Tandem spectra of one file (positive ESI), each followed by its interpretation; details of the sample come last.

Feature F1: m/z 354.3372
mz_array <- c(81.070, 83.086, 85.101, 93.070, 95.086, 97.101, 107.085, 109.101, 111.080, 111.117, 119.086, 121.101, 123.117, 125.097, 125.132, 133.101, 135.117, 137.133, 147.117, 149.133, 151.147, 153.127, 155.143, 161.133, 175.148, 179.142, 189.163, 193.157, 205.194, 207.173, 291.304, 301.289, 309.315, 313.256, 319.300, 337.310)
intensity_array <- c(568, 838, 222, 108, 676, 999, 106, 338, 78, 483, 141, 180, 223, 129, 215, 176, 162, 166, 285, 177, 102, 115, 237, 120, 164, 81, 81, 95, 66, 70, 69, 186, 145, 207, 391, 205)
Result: Ion formula C22H44NO2+; adduct and structure open. Estimated probability 0.96. Retention time: 11.2 min.
Assigned peaks: m/z 337.310 C22H41O2+ loss of NH3; m/z 319.300 C22H39O+ loss of H2O + NH3; m/z 309.315 C21H41O+ loss of CH3NO; m/z 301.289 C22H37+ loss of 2 H2O + NH3; m/z 189.163 C14H21+ loss of C8H23NO2; m/z 175.148 C13H19+ loss of C9H25NO2; m/z 161.133 C12H17+ loss of C10H27NO2; m/z 155.143 C10H19O+ loss of C12H25NO; m/z 153.127 C10H17O+; m/z 151.147 C11H19+; m/z 149.133 C11H17+; m/z 147.117 C11H15+; m/z 137.133 C10H17+; m/z 135.117 C10H15+; m/z 133.101 C10H13+; m/z 125.132 C9H17+; m/z 125.097 C8H13O+; m/z 123.117 C9H15+; m/z 121.101 C9H13+; m/z 119.086 C9H11+; m/z 111.117 C8H15+; m/z 111.080 C7H11O+; m/z 109.101 C8H13+; m/z 107.085 C8H11+; m/z 97.101 C7H13+; m/z 95.086 C7H11+; m/z 93.070 C7H9+; m/z 85.101 C6H13+; m/z 83.086 C6H11+; m/z 81.070 C6H9+

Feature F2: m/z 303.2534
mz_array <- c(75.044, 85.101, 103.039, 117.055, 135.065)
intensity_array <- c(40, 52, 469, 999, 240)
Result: C17H35O4+; most likely C17H34O4 as [M+H]+. No structure assigned. Estimated probability 0.98. Retention time: 11.2 min.
Assigned peaks: m/z 135.065 C5H11O4+ loss of C12H24; m/z 117.055 C5H9O3+ loss of C12H26O; m/z 103.039 C4H7O3+; m/z 85.101 C6H13+; m/z 75.044 C3H7O2+

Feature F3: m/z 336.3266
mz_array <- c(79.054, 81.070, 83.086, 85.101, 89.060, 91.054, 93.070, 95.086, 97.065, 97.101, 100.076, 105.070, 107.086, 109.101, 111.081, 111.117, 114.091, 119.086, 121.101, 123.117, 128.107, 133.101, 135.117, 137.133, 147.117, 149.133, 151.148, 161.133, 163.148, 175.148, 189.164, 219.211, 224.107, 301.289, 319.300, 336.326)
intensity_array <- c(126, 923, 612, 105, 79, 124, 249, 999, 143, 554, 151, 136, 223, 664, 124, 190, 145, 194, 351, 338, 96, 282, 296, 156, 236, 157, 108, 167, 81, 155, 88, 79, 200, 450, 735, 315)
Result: Ion formula C22H42NO+; adduct and structure open. Estimated probability 0.99. Retention time: 11.3 min.
Assigned peaks: m/z 336.326 C22H42NO+ precursor; m/z 319.300 C22H39O+ loss of NH3; m/z 301.289 C22H37+ loss of H2O + NH3; m/z 219.211 C16H27+ loss of C6H15NO; m/z 175.148 C13H19+ loss of C9H23NO; m/z 163.148 C12H19+ loss of C10H23NO; m/z 161.133 C12H17+ loss of C10H25NO; m/z 151.148 C11H19+ loss of C11H23NO; m/z 149.133 C11H17+ loss of C11H25NO; m/z 147.117 C11H15+ loss of C11H27NO; m/z 137.133 C10H17+ loss of C12H25NO; m/z 135.117 C10H15+; m/z 133.101 C10H13+; m/z 128.107 C7H14NO+; m/z 123.117 C9H15+; m/z 121.101 C9H13+; m/z 119.086 C9H11+; m/z 114.091 C6H12NO+; m/z 111.117 C8H15+; m/z 111.081 C7H11O+; m/z 109.101 C8H13+; m/z 107.086 C8H11+; m/z 105.070 C8H9+; m/z 100.076 C5H10NO+; m/z 97.101 C7H13+; m/z 97.065 C6H9O+; m/z 95.086 C7H11+; m/z 93.070 C7H9+; m/z 91.054 C7H7+; m/z 85.101 C6H13+; m/z 83.086 C6H11+; m/z 81.070 C6H9+; m/z 79.054 C6H7+

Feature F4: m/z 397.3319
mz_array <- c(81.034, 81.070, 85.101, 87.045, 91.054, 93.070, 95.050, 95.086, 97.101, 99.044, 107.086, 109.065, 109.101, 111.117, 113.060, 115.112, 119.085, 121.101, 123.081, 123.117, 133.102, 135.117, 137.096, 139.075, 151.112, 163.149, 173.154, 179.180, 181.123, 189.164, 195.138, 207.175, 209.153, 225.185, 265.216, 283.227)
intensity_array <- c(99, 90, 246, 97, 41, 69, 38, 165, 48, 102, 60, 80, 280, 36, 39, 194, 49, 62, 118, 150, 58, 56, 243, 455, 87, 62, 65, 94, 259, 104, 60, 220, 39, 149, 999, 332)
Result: Best ion formula, uncertain: C24H45O4+. Estimated probability 0.72. Retention time: 11.3 min.
Assigned peaks: m/z 283.227 C17H31O3+ loss of C7H14O; m/z 265.216 C17H29O2+ loss of C7H16O2; m/z 225.185 C14H25O2+ loss of C10H20O2; m/z 207.175 C14H23O+ loss of C10H22O3; m/z 195.138 C12H19O2+; m/z 189.164 C14H21+; m/z 181.123 C11H17O2+; m/z 179.180 C13H23+; m/z 173.154 C10H21O2+; m/z 163.149 C12H19+; m/z 151.112 C10H15O+; m/z 139.075 C8H11O2+; m/z 137.096 C9H13O+; m/z 135.117 C10H15+; m/z 133.102 C10H13+; m/z 123.117 C9H15+; m/z 123.081 C8H11O+; m/z 121.101 C9H13+; m/z 119.085 C9H11+; m/z 115.112 C7H15O+; m/z 109.101 C8H13+; m/z 109.065 C7H9O+; m/z 107.086 C8H11+; m/z 99.044 C5H7O2+; m/z 97.101 C7H13+; m/z 95.086 C7H11+; m/z 93.070 C7H9+; m/z 91.054 C7H7+; m/z 87.045 C4H7O2+; m/z 85.101 C6H13+; m/z 81.070 C6H9+; m/z 81.034 C5H5O+

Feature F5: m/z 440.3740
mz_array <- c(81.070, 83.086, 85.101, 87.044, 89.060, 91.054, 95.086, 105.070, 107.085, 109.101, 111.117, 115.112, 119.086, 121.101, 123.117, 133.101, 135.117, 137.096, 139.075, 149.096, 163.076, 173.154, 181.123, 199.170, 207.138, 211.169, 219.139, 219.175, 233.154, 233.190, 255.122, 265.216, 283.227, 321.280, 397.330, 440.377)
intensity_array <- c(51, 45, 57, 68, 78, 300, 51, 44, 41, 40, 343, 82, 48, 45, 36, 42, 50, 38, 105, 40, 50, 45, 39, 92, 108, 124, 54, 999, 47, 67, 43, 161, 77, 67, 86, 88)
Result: Best ion formula, uncertain: C26H50NO4+. Estimated probability 0.81. Retention time: 11.4 min.
Assigned peaks: m/z 440.377 C26H50NO4+ precursor; m/z 397.330 C24H45O4+ loss of C2H5N; m/z 321.280 C21H37O2+ loss of C5H13NO2; m/z 283.227 C17H31O3+ loss of C9H19NO; m/z 265.216 C17H29O2+ loss of C9H21NO2; m/z 233.190 C16H25O+; m/z 233.154 C15H21O2+; m/z 219.175 C15H23O+; m/z 219.139 C14H19O2+; m/z 211.169 C13H23O2+; m/z 207.138 C13H19O2+; m/z 199.170 C12H23O2+; m/z 173.154 C10H21O2+; m/z 163.076 C10H11O2+; m/z 149.096 C10H13O+; m/z 139.075 C8H11O2+; m/z 135.117 C10H15+; m/z 133.101 C10H13+; m/z 121.101 C9H13+; m/z 119.086 C9H11+; m/z 115.112 C7H15O+; m/z 111.117 C8H15+; m/z 109.101 C8H13+; m/z 107.085 C8H11+; m/z 105.070 C8H9+; m/z 95.086 C7H11+; m/z 91.054 C7H7+; m/z 87.044 C4H7O2+; m/z 85.101 C6H13+; m/z 83.086 C6H11+; m/z 81.070 C6H9+

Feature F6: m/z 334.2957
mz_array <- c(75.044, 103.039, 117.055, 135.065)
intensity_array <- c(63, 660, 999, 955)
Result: Ion formula C18H40NO4+; adduct and structure open. Estimated probability 1.00. Retention time: 11.4 min.
Assigned peaks: m/z 135.065 C5H11O4+ loss of C13H29N; m/z 117.055 C5H9O3+; m/z 103.039 C4H7O3+; m/z 75.044 C3H7O2+

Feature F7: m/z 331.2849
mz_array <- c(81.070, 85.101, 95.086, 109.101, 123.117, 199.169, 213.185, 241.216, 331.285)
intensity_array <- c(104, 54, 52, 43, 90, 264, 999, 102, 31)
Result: Best ion formula, uncertain: C19H39O4+. Estimated probability 0.80. Retention time: 11.4 min.
Assigned peaks: m/z 331.285 C19H39O4+ precursor; m/z 241.216 C15H29O2+ loss of C4H10O2; m/z 213.185 C13H25O2+ loss of C6H14O2; m/z 199.169 C12H23O2+ loss of C7H16O2; m/z 123.117 C9H15+; m/z 109.101 C8H13+; m/z 95.086 C7H11+; m/z 85.101 C6H13+; m/z 81.070 C6H9+

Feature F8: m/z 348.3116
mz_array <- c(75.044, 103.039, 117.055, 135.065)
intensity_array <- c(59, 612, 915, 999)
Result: Ion formula C19H42NO4+; adduct and structure open. Estimated probability 0.99. Retention time: 11.6 min.
Assigned peaks: m/z 135.065 C5H11O4+; m/z 117.055 C5H9O3+; m/z 103.039 C4H7O3+; m/z 75.044 C3H7O2+

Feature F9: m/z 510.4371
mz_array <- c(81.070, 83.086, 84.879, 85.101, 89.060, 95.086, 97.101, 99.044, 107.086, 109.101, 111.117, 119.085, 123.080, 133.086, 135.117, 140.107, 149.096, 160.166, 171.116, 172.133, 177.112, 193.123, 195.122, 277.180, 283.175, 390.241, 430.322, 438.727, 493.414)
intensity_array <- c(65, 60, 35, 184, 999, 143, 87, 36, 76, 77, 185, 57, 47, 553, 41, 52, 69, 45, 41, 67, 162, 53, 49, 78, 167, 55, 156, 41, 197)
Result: C27H60NO7+; most likely C27H56O7 as [M+NH4]+. No structure assigned. Likely class: Organooxygen compounds. Estimated probability 0.97. Retention time: 11.6 min.
Candidates for C27H56O7 [M+NH4]+, with the chance of each: CCCCCCCCCCCCCCCOCCOCCOCCOCCOCCOCCO: 52%; something else: 48%
Assigned peaks: m/z 283.175 C12H27O7+; m/z 195.122 C8H19O5+; m/z 193.123 C12H17O2+; m/z 172.133 C9H18NO2+; m/z 149.096 C10H13O+; m/z 135.117 C10H15+; m/z 123.080 C8H11O+; m/z 119.085 C9H11+; m/z 111.117 C8H15+; m/z 109.101 C8H13+; m/z 107.086 C8H11+; m/z 97.101 C7H13+; m/z 95.086 C7H11+; m/z 85.101 C6H13+; m/z 83.086 C6H11+; m/z 81.070 C6H9+

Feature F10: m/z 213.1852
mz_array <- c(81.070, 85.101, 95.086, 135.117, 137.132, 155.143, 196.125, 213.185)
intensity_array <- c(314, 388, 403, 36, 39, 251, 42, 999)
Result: Ion formula C13H25O2+; adduct and structure open. Estimated probability 1.00. Retention time: 11.7 min.
Assigned peaks: m/z 213.185 C13H25O2+ precursor; m/z 155.143 C10H19O+ loss of C3H6O; m/z 137.132 C10H17+ loss of C3H8O2; m/z 135.117 C10H15+ loss of C3H10O2; m/z 95.086 C7H11+ loss of C6H14O2; m/z 85.101 C6H13+ loss of C7H12O2; m/z 81.070 C6H9+ loss of C7H16O2

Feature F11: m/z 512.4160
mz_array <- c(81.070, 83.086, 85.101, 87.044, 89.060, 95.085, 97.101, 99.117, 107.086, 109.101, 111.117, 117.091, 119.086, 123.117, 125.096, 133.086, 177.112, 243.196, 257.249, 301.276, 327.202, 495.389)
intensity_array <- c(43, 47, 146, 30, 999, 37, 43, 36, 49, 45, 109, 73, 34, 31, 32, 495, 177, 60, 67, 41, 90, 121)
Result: Ion formula C26H58NO8+; adduct and structure open. Likely class: Organooxygen compounds. Estimated probability 0.99. Retention time: 11.8 min.
Assigned peaks: m/z 495.389 C26H55O8+ loss of NH3; m/z 327.202 C14H31O8+ loss of C12H27N; m/z 257.249 C16H33O2+; m/z 243.196 C14H27O3+; m/z 177.112 C8H17O4+; m/z 133.086 C6H13O3+; m/z 117.091 C6H13O2+; m/z 111.117 C8H15+; m/z 109.101 C8H13+; m/z 107.086 C8H11+; m/z 97.101 C7H13+; m/z 89.060 C4H9O2+; m/z 85.101 C6H13+; m/z 83.086 C6H11+; m/z 81.070 C6H9+

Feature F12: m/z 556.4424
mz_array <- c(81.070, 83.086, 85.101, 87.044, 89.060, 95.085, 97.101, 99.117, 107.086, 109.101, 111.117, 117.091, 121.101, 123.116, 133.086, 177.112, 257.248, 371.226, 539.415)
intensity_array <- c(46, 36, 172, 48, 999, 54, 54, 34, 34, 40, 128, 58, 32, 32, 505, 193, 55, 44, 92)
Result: Ion formula C28H62NO9+; adduct and structure open. Likely class: Organooxygen compounds. Estimated probability 1.00. Retention time: 11.8 min.
Assigned peaks: m/z 539.415 C28H59O9+ loss of NH3; m/z 257.248 C16H33O2+; m/z 177.112 C8H17O4+; m/z 133.086 C6H13O3+; m/z 117.091 C6H13O2+; m/z 111.117 C8H15+; m/z 97.101 C7H13+; m/z 95.085 C7H11+; m/z 89.060 C4H9O2+; m/z 87.044 C4H7O2+; m/z 85.101 C6H13+; m/z 81.070 C6H9+

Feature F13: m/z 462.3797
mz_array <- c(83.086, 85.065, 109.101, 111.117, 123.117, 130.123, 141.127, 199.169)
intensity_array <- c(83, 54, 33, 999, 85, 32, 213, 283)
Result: C25H52NO6+; most likely C25H48O6 as [M+NH4]+. No structure assigned. Estimated probability 0.71. Retention time: 11.8 min.
Assigned peaks: m/z 199.169 C12H23O2+; m/z 141.127 C9H17O+; m/z 123.117 C9H15+; m/z 111.117 C8H15+; m/z 85.065 C5H9O+; m/z 83.086 C6H11+

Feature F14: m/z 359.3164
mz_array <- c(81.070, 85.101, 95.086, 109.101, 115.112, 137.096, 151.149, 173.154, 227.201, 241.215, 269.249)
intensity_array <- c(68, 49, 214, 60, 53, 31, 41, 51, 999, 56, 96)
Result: C21H43O4+; most likely C21H42O4 as [M+H]+. No structure assigned. Estimated probability 0.94. Retention time: 11.9 min.
Assigned peaks: m/z 269.249 C17H33O2+ loss of C4H10O2; m/z 227.201 C14H27O2+ loss of C7H16O2; m/z 173.154 C10H21O2+ loss of C11H22O2; m/z 151.149 C11H19+; m/z 115.112 C7H15O+; m/z 109.101 C8H13+; m/z 95.086 C7H11+; m/z 85.101 C6H13+; m/z 81.070 C6H9+

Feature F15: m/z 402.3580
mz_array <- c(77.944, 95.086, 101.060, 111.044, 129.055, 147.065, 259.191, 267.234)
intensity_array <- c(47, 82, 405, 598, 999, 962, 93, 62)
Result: Ion formula C23H48NO4+; adduct and structure open. Likely class: Fatty Acyls. Estimated probability 0.98. Retention time: 11.9 min.
Assigned peaks: m/z 259.191 C14H27O4+ loss of C9H21N; m/z 147.065 C6H11O4+; m/z 129.055 C6H9O3+; m/z 111.044 C6H7O2+; m/z 101.060 C5H9O2+; m/z 95.086 C7H11+

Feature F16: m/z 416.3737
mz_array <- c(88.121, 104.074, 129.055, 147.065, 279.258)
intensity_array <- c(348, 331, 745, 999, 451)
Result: Ion formula C24H50NO4+; adduct and structure open. Likely class: Fatty Acyls. Estimated probability 0.93. Retention time: 11.9 min.
Candidates for C24H46O4 [M+NH4]+, with the chance of each: 6-octadecoxy-6-oxohexanoic acid, CCCCCCCCCCCCCCCCCCOC(=O)CCCCC(=O)O: 8%; 1-O-decyl 6-O-(6-methylheptyl) hexanedioate, CCCCCCCCCCOC(=O)CCCCC(=O)OCCCCCC(C)C: 4%; dinonyl hexanedioate, CCCCCCCCCOC(=O)CCCCC(=O)OCCCCCCCCC: 3%; something else: 85%
Assigned peaks: m/z 147.065 C6H11O4+; m/z 129.055 C6H9O3+

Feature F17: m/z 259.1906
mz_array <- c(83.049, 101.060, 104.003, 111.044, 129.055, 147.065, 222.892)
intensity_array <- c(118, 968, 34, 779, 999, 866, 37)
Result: Ion formula C14H27O4+; adduct and structure open. Estimated probability 1.00. Retention time: 11.9 min.
Assigned peaks: m/z 147.065 C6H11O4+ loss of C8H16; m/z 129.055 C6H9O3+ loss of C8H18O; m/z 111.044 C6H7O2+ loss of C8H20O2; m/z 101.060 C5H9O2+ loss of C9H18O2; m/z 83.049 C5H7O+ loss of C9H20O3

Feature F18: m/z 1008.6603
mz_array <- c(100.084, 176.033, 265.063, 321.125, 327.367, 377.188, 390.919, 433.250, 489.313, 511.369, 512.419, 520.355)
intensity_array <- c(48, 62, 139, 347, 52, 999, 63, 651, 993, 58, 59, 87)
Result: No confident match or formula. Retention time: 12.0 min.

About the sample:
Source given for the study: environmental samples
MS platform: Q Exactive
Preparation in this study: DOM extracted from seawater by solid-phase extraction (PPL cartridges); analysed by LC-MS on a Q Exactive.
Setting: coral reef
Method: Q Exactive LC-MS
Material: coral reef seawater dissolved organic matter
Extract: solid-phase extraction (PPL)
Study: DOM - Curacao Coral Reef
